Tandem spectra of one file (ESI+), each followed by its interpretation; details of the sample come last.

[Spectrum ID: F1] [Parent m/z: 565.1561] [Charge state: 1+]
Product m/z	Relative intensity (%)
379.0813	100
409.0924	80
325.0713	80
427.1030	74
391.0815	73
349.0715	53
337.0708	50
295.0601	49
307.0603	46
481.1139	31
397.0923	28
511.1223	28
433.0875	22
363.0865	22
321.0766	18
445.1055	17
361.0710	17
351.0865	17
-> Unknown. RT 2.8 min.

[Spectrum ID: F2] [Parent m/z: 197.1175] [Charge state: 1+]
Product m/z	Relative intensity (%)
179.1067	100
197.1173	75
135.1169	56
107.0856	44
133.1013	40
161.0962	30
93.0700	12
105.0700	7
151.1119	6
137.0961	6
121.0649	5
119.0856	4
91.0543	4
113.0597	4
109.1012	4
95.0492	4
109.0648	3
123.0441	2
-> Assigned ions: 179.1067 C11H15O2+, 161.0962 C11H13O+, 107.0856 C8H11+. Neutral formula C11H16O3 ([M+H]+); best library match Loliolide, SMILES OC1CC(C)(C)C2=CC(=O)OC2(C)C1. Class: Organoheterocyclic compounds > Benzofurans. RT 2.8 min.

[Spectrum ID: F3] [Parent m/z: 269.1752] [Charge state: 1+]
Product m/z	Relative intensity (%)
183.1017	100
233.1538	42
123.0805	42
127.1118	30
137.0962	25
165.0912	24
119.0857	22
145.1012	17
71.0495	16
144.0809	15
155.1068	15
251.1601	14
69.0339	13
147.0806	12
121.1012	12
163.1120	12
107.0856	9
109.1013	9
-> The ion is C15H25O4+. Confidence 1.00. RT 2.8 min.

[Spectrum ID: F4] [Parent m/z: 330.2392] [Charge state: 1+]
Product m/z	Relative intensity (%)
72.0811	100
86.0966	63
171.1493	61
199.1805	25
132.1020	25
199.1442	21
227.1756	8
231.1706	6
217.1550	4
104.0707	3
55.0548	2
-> Likely formula C16H31N3O4 ([M+H]+, ion C16H32N3O4+). Confidence 0.98. RT 2.8 min.

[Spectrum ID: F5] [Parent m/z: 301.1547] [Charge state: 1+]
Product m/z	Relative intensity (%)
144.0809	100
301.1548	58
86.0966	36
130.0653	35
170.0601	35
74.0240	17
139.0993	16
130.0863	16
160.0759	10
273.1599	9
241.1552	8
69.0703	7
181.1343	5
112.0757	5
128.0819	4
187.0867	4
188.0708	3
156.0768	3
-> The ion is C17H21N2O3+. Confidence 0.99. RT 2.9 min.

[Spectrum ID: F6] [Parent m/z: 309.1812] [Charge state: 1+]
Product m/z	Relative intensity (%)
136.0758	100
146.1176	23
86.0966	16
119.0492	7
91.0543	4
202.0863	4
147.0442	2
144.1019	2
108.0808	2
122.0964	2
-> Assigned ions: 146.1176 C7H16NO2+, 136.0758 C8H10NO+. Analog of H-Tyr-Leu-OH (CC(C)CC(NC(=O)C(N)Cc1ccc(O)cc1)C(=O)O); mass difference +14.0157, +CH2. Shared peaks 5, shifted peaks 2. So [M+H]+ of C16H24N2O4. Suggests one more CH2 (methylated form or homolog). Treat the relationship as a lead only. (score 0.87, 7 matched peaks). RT 2.9 min.

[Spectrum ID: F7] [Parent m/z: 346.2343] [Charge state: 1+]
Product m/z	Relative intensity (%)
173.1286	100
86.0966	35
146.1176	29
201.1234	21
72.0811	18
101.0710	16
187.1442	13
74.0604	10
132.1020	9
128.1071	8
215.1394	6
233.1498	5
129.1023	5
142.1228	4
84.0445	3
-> Main product ions: 201.1234 C9H17N2O3+, 173.1286 C8H17N2O2+, 146.1176 C7H16NO2+, 86.0966 C5H12N+. Likely formula C16H31N3O5 ([M+H]+, ion C16H32N3O5+). Confidence 0.94. RT 2.9 min.

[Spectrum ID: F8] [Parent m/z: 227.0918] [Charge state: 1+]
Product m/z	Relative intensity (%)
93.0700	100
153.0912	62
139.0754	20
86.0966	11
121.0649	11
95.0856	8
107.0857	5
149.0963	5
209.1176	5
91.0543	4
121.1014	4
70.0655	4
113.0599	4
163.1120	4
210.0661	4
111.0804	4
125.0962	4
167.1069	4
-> Formula C11H14O5 ([M+H]+), rings plus double bonds: 5. No structure assigned. RT 2.9 min.

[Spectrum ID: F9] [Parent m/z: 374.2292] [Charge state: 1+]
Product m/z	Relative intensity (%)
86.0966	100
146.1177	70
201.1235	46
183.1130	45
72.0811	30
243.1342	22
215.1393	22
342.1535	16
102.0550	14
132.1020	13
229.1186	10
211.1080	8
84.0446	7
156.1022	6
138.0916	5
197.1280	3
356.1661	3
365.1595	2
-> Fragments: 201.1235 C9H17N2O3+, 183.1130 C9H15N2O2+, 146.1177 C7H16NO2+, 86.0966 C5H12N+. Likely formula C17H31N3O6 ([M+H]+, ion C17H32N3O6+). Likely class: Polypeptides. Confidence 1.00. RT 3.0 min.

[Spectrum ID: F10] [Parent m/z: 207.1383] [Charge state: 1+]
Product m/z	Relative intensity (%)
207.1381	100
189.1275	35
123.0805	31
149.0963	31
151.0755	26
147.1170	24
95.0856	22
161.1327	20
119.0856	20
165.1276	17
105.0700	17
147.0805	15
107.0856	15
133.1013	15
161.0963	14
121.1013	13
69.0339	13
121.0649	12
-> The ion is C13H19O2+. Confidence 1.00. RT 3.0 min.

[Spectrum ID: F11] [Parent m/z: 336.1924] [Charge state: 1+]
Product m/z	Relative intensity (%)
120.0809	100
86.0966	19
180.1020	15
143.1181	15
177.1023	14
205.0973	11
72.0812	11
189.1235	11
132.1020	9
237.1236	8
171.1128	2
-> Peaks explained: 180.1020 C10H14NO2+, 143.1181 C7H15N2O+, 120.0809 C8H10N+, 86.0966 C5H12N+. Likely formula C17H25N3O4 ([M+H]+, ion C17H26N3O4+). Likely class: Polypeptides. Confidence 0.97. RT 3.0 min.
Possible structures for C17H25N3O4 [M+H]+ (probability): Phe-Gly-Leu, CC(C)CC(NC(=O)CNC(=O)C(N)Cc1ccccc1)C(=O)O (0.46) | Phe-Gly-Ile, CCC(C)C(NC(=O)CNC(=O)C(N)Cc1ccccc1)C(=O)O (0.05) | not listed (0.49)

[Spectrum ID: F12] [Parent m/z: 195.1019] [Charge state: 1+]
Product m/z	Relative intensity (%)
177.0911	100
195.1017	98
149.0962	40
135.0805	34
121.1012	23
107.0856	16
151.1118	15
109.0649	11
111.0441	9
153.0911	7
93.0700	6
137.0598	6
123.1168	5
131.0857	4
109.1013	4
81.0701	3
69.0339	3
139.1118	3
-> Likely formula C11H14O3 ([M+H]+, ion C11H15O3+). Confidence 0.93. RT 3.0 min.
Possible structures for C11H14O3 [M+H]+ (probability): Dehydrololiolide, (R)-, CC1(C)CC(=O)CC2(C)OC(=O)C=C12 (0.24) | not listed (0.76)

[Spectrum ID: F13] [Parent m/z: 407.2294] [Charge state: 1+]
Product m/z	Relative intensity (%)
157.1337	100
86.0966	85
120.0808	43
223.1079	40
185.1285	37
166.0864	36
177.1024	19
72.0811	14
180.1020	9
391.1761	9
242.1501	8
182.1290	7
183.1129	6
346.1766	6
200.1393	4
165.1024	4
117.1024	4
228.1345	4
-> Main product ions: 223.1079 C11H15N2O3+, 157.1337 C8H17N2O+, 120.0808 C8H10N+, 86.0966 C5H12N+. Likely formula C20H30N4O5 ([M+H]+, ion C20H31N4O5+). Likely class: Polypeptides. Confidence 1.00. RT 3.0 min.
Possible structures for C20H30N4O5 [M+H]+ (probability): CC(C)CC(NC(=O)C(C)N)C(=O)NCC(=O)NC(Cc1ccccc1)C(=O)O (in silico) (0.15) | not listed (0.85)

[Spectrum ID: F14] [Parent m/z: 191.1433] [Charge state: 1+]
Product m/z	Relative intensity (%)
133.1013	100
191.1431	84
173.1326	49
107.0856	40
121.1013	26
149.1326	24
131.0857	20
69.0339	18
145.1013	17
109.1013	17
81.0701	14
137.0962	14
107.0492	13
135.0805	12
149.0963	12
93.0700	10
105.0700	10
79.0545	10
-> The ion is C13H19O+. Confidence 1.00. RT 3.1 min.

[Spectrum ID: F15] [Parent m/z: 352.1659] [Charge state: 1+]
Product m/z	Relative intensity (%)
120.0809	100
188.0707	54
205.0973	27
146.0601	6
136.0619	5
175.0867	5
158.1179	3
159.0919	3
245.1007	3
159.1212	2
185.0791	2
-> Assigned ions: 188.0707 C11H10NO2+, 120.0809 C8H10N+. Putatively H-phe-trp-oh (C20H21N3O3, [M+H]+): NC(Cc1ccccc1)C(=O)NC(Cc1c[nH]c2ccccc12)C(=O)O. Class: Organic acids and derivatives / Carboxylic acids and derivatives. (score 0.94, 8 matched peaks). RT 3.1 min.

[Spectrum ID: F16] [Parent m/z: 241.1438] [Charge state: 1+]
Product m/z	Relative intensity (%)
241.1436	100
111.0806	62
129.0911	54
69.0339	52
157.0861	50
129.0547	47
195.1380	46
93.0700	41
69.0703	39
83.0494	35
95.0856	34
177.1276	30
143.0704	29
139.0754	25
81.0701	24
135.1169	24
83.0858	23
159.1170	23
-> Fragment formulas: 157.0861 C8H13O3+, 129.0911 C7H13O2+, 111.0806 C7H11O+, 69.0339 C4H5O+. Likely formula C13H20O4 ([M+H]+, ion C13H21O4+). Confidence 0.90. RT 3.1 min.

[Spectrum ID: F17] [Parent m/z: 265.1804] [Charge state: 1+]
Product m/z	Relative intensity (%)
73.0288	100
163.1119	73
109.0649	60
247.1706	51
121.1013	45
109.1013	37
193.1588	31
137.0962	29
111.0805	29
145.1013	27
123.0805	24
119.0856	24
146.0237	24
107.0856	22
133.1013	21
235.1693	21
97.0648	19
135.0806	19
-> The ion is C16H25O3+. Confidence 0.98. RT 3.1 min.

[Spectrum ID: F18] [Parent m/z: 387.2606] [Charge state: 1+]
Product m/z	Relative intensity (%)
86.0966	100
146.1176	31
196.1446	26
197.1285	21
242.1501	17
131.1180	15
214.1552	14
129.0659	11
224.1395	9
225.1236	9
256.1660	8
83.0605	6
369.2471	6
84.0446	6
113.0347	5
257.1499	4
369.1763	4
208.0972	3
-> Main product ions: 196.1446 C10H18N3O+, 146.1176 C7H16NO2+, 86.0966 C5H12N+. Likely formula C18H34N4O5 ([M+H]+, ion C18H35N4O5+). Confidence 0.97. RT 3.2 min.

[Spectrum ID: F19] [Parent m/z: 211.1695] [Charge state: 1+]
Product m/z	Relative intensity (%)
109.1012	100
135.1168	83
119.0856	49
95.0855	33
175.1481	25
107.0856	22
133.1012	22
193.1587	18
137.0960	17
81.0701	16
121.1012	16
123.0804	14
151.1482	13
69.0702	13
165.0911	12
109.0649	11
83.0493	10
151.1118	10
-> Peaks explained: 193.1587 C13H21O+, 175.1481 C13H19+, 137.0960 C9H13O+, 109.1012 C8H13+, 107.0856 C8H11+, 95.0855 C7H11+. Likely formula C13H22O2 ([M+H]+, ion C13H23O2+). Confidence 0.83. RT 3.2 min.

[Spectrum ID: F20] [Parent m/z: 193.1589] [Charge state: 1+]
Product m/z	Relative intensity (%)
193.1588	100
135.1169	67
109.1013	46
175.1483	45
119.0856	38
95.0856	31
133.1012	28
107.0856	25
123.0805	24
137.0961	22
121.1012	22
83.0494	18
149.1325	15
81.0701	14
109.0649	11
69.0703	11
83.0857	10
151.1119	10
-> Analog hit: 12-Hydroxy lauric acid | O=C(O)CCCCCCCCCCCO | [M+H-2H2O]+ | delta +12.0000 | +C. 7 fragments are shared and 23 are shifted. That gives C13H21O+. The formula is firmer than the structure. Possibly an in-source product of F17. RT 3.2 min.

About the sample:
Source given for the study: environmental samples
Acquired on: Q Exactive
Preparation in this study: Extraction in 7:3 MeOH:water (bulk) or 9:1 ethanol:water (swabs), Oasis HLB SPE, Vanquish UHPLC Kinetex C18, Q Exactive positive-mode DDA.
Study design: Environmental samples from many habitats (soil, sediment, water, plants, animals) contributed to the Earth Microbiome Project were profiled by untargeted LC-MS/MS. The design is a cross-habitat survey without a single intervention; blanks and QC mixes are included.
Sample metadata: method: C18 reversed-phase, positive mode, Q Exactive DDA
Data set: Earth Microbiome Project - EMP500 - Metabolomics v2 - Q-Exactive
